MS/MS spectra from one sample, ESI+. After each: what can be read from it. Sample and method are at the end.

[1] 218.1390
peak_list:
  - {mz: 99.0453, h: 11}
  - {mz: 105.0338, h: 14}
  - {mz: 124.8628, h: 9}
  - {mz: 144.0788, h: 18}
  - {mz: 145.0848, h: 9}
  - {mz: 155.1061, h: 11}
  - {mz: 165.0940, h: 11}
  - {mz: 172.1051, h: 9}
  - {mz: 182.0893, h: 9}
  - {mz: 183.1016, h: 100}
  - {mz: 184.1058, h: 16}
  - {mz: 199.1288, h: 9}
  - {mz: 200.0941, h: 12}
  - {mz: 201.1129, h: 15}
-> Ion formula C10H20NO4+; adduct and structure open. RT 114 s.
Assigned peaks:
105.0338 = C7H5O+ loss of C3H15NO3
155.1061 = C9H15O2+ loss of CH5NO2
183.1016 = C10H15O3+ loss of H2O + NH3
201.1129 = C10H17O4+ loss of NH3

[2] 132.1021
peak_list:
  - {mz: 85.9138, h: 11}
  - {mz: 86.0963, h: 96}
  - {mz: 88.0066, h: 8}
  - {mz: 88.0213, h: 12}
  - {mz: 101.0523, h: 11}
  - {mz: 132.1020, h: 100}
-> Likely formula C6H13NO2 ([M+H]+, ion C6H14NO2+). Class: Carboxylic acids and derivatives. RT 204 s.
Assigned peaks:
86.0963 = C5H12N+ loss of CH2O2
132.1020 = precursor
Possible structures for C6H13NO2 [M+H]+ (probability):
Isoleucine, CCC(C)C(N)C(=O)O: 0.26
Leucine, CC(C)CC(N)C(=O)O: 0.04
something else: 0.70

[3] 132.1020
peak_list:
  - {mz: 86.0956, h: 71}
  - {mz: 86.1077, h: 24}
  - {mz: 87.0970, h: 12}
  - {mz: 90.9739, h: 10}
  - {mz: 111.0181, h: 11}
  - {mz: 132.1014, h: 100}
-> Likely formula C6H13NO2 ([M+H]+, ion C6H14NO2+). Class: Carboxylic acids and derivatives. RT 509 s.
Assigned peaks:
86.0956 = C5H12N+ loss of CH2O2
132.1014 = precursor
Possible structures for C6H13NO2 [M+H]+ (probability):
Leucine, CC(C)CC(N)C(=O)O: 0.32
Isoleucine, CCC(C)C(N)C(=O)O: 0.18
something else: 0.50

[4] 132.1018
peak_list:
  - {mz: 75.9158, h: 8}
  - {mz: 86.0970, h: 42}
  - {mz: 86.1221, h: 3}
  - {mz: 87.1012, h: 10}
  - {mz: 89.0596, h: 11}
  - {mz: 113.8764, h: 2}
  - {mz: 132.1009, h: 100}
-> Likely formula C6H13NO2 ([M+H]+, ion C6H14NO2+). Class: Carboxylic acids and derivatives. RT 260 s.
Assigned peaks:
86.0970 = C5H12N+ loss of CH2O2
89.0596 = C4H9O2+ loss of C2H5N
132.1009 = precursor
Possible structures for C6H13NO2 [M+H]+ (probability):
Leucine, CC(C)CC(N)C(=O)O: 0.26
Isoleucine, CCC(C)C(N)C(=O)O: 0.03
something else: 0.71

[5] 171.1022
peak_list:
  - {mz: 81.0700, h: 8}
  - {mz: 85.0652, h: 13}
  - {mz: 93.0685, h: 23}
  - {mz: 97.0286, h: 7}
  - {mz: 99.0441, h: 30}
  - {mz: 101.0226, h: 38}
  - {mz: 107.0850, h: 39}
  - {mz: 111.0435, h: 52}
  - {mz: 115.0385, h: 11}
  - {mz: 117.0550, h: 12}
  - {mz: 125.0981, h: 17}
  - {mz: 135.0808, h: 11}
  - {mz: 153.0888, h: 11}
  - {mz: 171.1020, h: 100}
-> Ion formula C9H15O3+; adduct and structure open. RT 247 s.
Assigned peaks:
81.0700 = C6H9+ loss of C3H6O3
85.0652 = C5H9O+ loss of C4H6O2
97.0286 = C5H5O2+ loss of C4H10O
99.0441 = C5H7O2+ loss of C4H8O
101.0226 = C4H5O3+ loss of C5H10
107.0850 = C8H11+ loss of CH2O2 + H2O
111.0435 = C6H7O2+ loss of C3H8O
115.0385 = C5H7O3+ loss of C4H8
117.0550 = C5H9O3+ loss of C4H6
135.0808 = C9H11O+ loss of 2 H2O
171.1020 = precursor

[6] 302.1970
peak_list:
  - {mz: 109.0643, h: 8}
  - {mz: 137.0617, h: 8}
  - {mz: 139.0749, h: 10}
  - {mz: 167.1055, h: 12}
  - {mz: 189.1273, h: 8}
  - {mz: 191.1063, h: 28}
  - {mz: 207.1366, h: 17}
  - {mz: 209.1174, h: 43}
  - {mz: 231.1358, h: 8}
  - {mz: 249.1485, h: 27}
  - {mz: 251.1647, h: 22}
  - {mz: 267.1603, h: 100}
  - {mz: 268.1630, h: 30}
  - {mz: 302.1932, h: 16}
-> Likely formula C15H24O5 ([M+NH4]+, ion C15H28NO5+). RT 191 s.
Assigned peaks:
109.0643 = C7H9O+ loss of C8H19NO4
139.0749 = C8H11O2+ loss of C7H17NO3
189.1273 = C13H17O+ loss of C2H11NO4
191.1063 = C12H15O2+ loss of C3H13NO3
209.1174 = C12H17O3+ loss of C3H11NO2
249.1485 = C15H21O3+ loss of 2 H2O + NH3
267.1603 = C15H23O4+ loss of H2O + NH3
302.1932 = precursor

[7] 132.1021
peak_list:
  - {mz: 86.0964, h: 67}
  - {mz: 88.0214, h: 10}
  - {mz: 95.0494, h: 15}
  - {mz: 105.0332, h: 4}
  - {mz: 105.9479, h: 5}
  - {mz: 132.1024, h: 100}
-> Likely formula C6H13NO2 ([M+H]+, ion C6H14NO2+). Class: Carboxylic acids and derivatives. RT 203 s.
Assigned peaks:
86.0964 = C5H12N+ loss of CH2O2
132.1024 = precursor
Possible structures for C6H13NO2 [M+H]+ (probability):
Isoleucine, CCC(C)C(N)C(=O)O: 0.26
Leucine, CC(C)CC(N)C(=O)O: 0.04
something else: 0.70

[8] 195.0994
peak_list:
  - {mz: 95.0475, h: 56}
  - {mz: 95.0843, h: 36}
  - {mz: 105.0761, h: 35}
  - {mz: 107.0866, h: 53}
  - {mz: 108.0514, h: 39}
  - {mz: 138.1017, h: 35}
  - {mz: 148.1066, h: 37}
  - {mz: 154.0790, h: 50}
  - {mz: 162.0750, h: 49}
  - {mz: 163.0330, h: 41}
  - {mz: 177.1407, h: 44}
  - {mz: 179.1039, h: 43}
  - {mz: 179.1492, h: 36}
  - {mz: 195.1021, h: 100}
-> No confident match or formula. RT 228 s.

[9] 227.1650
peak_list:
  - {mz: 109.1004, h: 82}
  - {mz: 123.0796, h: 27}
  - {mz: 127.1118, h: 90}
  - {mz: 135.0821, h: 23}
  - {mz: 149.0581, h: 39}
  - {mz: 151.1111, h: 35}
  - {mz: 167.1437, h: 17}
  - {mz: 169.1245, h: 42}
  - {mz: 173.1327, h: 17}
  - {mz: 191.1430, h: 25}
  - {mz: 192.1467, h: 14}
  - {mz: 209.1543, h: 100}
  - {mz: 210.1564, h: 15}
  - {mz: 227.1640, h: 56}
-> Ion formula C13H23O3+; adduct and structure open. RT 176 s.
Assigned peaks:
109.1004 = C8H13+ loss of C5H10O3
123.0796 = C8H11O+ loss of C5H12O2
127.1118 = C8H15O+ loss of C5H8O2
151.1111 = C10H15O+ loss of C3H8O2
167.1437 = C11H19O+ loss of C2H4O2
173.1327 = C13H17+ loss of 3 H2O
191.1430 = C13H19O+ loss of 2 H2O
209.1543 = C13H21O2+ loss of H2O
227.1640 = precursor

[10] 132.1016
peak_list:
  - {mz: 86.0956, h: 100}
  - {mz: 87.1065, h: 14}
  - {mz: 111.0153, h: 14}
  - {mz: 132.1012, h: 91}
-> Likely formula C6H13NO2 ([M+H]+, ion C6H14NO2+). Class: Carboxylic acids and derivatives. RT 541 s.
Assigned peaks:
86.0956 = C5H12N+ loss of CH2O2
132.1012 = precursor
Possible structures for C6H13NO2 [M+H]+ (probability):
Isoleucine, CCC(C)C(N)C(=O)O: 0.26
Leucine, CC(C)CC(N)C(=O)O: 0.05
something else: 0.69

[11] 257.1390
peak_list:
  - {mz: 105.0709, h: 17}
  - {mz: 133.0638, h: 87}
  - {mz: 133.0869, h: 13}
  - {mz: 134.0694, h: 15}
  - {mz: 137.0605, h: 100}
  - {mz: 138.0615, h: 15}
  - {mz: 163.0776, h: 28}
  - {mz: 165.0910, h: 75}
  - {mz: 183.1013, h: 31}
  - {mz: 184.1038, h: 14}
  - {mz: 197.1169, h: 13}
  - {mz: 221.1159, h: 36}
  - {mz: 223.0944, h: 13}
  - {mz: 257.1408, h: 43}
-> Ion formula probably C13H21O5+. RT 140 s.
Assigned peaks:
105.0709 = C8H9+ loss of C5H12O5
133.0638 = C9H9O+ loss of C4H12O4
133.0869 = C6H13O3+ loss of C7H8O2
137.0605 = C8H9O2+ loss of C5H12O3
165.0910 = C10H13O2+ loss of C3H8O3
183.1013 = C10H15O3+ loss of C3H6O2
197.1169 = C11H17O3+ loss of C2H4O2
221.1159 = C13H17O3+ loss of 2 H2O
257.1408 = precursor

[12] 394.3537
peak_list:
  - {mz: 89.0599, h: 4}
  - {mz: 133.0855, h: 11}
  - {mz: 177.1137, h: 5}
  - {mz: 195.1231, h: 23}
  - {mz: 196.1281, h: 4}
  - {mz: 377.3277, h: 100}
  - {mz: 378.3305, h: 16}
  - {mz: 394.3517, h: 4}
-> Likely formula C21H44O5 ([M+NH4]+, ion C21H48NO5+). Class: Organooxygen compounds. RT 402 s.
Assigned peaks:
195.1231 = C8H19O5+ loss of C13H29N
377.3277 = C21H45O5+ loss of NH3
394.3517 = precursor
Possible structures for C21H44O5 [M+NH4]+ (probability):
2-[2-[2-(2-tridecoxyethoxy)ethoxy]ethoxy]ethanol, CCCCCCCCCCCCCOCCOCCOCCOCCO: 0.24
2-[2-[2-[2-(11-methyldodecoxy)ethoxy]ethoxy]ethoxy]ethanol, CC(C)CCCCCCCCCCOCCOCCOCCOCCO: 0.10
CCCCCCCCCC(C)CCOCCOCCOCCOCCO (in silico): 0.03
something else: 0.63

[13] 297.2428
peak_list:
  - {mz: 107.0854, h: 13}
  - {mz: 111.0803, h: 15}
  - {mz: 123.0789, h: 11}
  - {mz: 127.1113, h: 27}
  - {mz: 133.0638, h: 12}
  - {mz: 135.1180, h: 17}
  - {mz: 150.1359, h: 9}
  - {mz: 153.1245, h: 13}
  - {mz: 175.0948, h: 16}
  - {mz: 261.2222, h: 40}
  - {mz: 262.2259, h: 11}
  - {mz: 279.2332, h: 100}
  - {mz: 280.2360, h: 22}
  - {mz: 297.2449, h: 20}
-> Ion formula C18H33O3+; adduct and structure open. RT 301 s.
Assigned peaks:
107.0854 = C8H11+ loss of C10H22O3
111.0803 = C7H11O+ loss of C11H22O2
127.1113 = C8H15O+ loss of C10H18O2
133.0638 = C9H9O+ loss of C9H24O2
261.2222 = C18H29O+ loss of 2 H2O
279.2332 = C18H31O2+ loss of H2O
297.2449 = precursor

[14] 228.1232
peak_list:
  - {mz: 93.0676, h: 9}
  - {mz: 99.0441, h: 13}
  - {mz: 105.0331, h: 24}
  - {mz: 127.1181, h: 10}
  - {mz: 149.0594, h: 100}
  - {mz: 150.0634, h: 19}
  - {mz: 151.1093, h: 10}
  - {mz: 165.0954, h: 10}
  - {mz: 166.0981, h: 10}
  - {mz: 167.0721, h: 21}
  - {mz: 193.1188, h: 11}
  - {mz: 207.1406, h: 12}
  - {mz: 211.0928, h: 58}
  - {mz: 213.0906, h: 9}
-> Ion formula C11H18NO4+; adduct and structure open. RT 105 s.
Assigned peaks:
99.0441 = C5H7O2+ loss of C6H11NO2
105.0331 = C7H5O+ loss of C4H13NO3
149.0594 = C9H9O2+ loss of C2H9NO2

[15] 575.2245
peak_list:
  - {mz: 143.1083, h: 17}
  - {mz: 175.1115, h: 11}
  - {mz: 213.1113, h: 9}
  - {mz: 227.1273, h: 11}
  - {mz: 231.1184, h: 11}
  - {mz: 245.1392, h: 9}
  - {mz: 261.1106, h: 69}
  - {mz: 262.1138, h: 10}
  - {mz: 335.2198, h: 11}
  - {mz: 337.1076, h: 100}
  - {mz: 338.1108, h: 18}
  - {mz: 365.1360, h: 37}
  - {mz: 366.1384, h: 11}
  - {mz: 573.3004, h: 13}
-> No confident match or formula. RT 268 s.

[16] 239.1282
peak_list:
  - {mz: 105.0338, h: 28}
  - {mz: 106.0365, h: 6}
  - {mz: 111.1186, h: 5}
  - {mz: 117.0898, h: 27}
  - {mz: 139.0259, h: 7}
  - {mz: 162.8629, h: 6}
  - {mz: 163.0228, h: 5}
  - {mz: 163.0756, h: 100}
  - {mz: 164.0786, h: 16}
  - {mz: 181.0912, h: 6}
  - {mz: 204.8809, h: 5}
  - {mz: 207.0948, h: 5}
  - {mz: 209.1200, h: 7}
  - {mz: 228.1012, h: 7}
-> Likely formula C13H18O4 ([M+H]+, ion C13H19O4+). Class: Benzene and substituted derivatives. RT 281 s.
Assigned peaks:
105.0338 = C7H5O+ loss of C6H14O3
163.0756 = C10H11O2+ loss of C3H8O2
Possible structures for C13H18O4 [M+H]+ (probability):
1-(2-hydroxypropoxy)propan-2-yl benzoate, CC(O)COCC(C)OC(=O)c1ccccc1: 0.38
1-(1-hydroxypropan-2-yloxy)propan-2-yl benzoate, CC(CO)OCC(C)OC(=O)c1ccccc1: 0.10
something else: 0.52

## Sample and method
Species: Homo sapiens
Acquired on: maXis
Preparation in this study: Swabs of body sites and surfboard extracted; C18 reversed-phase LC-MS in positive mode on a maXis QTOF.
Material: skin swab: Chest
Method: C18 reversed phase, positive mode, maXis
Study: Surferbiome Ireland
Repository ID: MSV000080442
